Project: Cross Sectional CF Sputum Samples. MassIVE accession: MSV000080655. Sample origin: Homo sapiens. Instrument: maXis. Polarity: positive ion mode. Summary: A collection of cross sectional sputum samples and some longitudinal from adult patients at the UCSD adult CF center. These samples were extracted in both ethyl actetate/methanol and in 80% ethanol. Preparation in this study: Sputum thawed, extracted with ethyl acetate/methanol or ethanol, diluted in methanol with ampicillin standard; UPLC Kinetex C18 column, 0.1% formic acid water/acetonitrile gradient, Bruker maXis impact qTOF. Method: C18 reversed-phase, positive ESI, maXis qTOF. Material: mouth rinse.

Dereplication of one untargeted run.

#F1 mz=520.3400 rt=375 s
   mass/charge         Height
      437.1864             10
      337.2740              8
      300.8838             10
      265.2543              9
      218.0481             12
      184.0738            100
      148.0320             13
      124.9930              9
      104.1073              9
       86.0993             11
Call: [M+H]+ of LPC 18:2, C26H50NO7P (rule-based lipid annotation).
Peaks:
  104.1073 C5H14NO+
  184.0738 C5H15NO4P+
  265.2543 C18H33O+
  337.2740 C21H37O3+

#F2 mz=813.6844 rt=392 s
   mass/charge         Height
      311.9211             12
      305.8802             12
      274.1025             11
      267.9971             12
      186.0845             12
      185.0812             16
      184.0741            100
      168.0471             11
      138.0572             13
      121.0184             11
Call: SM 42:2;O2, C47H93N2O6P, [M+H]+; sphingomyelin by its class-specific fragments. Only the total of carbons and double bonds is known.
Peaks:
  184.0741 C5H15NO4P+

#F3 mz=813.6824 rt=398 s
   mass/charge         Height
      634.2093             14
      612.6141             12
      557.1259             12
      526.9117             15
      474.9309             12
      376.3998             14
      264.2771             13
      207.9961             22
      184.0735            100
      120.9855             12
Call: Lipid: SM 42:2;O2 (C47H93N2O6P, [M+H]+). Sum composition; the individual chains are not resolved.
Peaks:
  184.0735 C5H15NO4P+

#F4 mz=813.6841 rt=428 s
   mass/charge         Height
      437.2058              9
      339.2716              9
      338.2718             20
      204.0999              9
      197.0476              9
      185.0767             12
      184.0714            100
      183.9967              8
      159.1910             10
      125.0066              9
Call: [M+H]+ of SM 42:2;O2, C47H93N2O6P (rule-based lipid annotation). Sum composition; the individual chains are not resolved.

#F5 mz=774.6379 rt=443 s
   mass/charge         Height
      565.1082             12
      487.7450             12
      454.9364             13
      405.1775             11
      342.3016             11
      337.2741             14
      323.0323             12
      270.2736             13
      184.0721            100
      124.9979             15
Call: [M+H]+ of PC O-36:1, C44H88NO7P (rule-based lipid annotation).
Peaks:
  184.0721 C5H15NO4P+
  337.2741 C21H37O3+
  342.3016 C20H40NO3+

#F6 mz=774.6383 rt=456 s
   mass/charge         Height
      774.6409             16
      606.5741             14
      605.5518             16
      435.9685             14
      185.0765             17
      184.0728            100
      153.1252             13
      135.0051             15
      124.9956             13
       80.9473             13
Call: [M+H]+ of PC O-36:1, C44H88NO7P (rule-based lipid annotation). Sum composition; the individual chains are not resolved.
Peaks:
  184.0728 C5H15NO4P+
  605.5518 C39H73O4+
  774.6409 C44H89NO7P+ precursor

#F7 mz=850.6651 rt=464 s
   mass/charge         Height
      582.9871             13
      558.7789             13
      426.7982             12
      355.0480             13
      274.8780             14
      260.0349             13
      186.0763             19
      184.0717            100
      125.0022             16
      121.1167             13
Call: [M+H]+ of PC O-42:5, C50H92NO7P (rule-based lipid annotation).
Peaks:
  184.0717 C9H12O4+•

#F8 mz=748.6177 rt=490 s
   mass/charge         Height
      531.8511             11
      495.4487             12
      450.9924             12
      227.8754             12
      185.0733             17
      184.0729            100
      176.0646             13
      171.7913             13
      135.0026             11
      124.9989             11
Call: [M+H]+ of PC O-34:0, C42H86NO7P (rule-based lipid annotation). Sum composition; the individual chains are not resolved.
Peaks:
  124.9989 C2H6O4P+
  184.0729 C5H15NO4P+

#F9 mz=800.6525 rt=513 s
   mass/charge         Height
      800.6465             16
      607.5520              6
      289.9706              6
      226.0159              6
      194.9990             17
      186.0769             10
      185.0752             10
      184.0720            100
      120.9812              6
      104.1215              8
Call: Lipid: PC O-38:2 (C46H90NO7P, [M+H]+).
Peaks:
  184.0720 C5H15NO4P+
  800.6465 C46H91NO7P+ precursor

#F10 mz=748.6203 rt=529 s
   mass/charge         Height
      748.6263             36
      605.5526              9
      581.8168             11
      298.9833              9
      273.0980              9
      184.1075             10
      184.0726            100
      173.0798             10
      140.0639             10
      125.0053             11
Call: Lipid: PC O-34:0 (C42H86NO7P, [M+H]+). Only the total of carbons and double bonds is known.
Peaks:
  173.0798 C8H13O4+
  184.0726 C5H15NO4P+
  605.5526 C39H73O4+
  748.6263 C42H87NO7P+ precursor

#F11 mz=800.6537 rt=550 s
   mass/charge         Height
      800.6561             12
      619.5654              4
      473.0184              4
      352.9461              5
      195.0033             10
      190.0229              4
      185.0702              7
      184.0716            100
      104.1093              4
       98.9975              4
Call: Level 3: PC O-38:2 | C46H90NO7P | [M+H]+. Only the total of carbons and double bonds is known.

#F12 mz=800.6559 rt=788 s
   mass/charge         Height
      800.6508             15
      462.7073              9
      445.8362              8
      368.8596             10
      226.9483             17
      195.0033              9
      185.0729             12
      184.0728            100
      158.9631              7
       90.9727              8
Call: Lipid: PC O-38:2 (C46H90NO7P, [M+H]+).
Peaks:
  184.0728 C5H15NO4P+
  800.6508 C46H91NO7P+ precursor
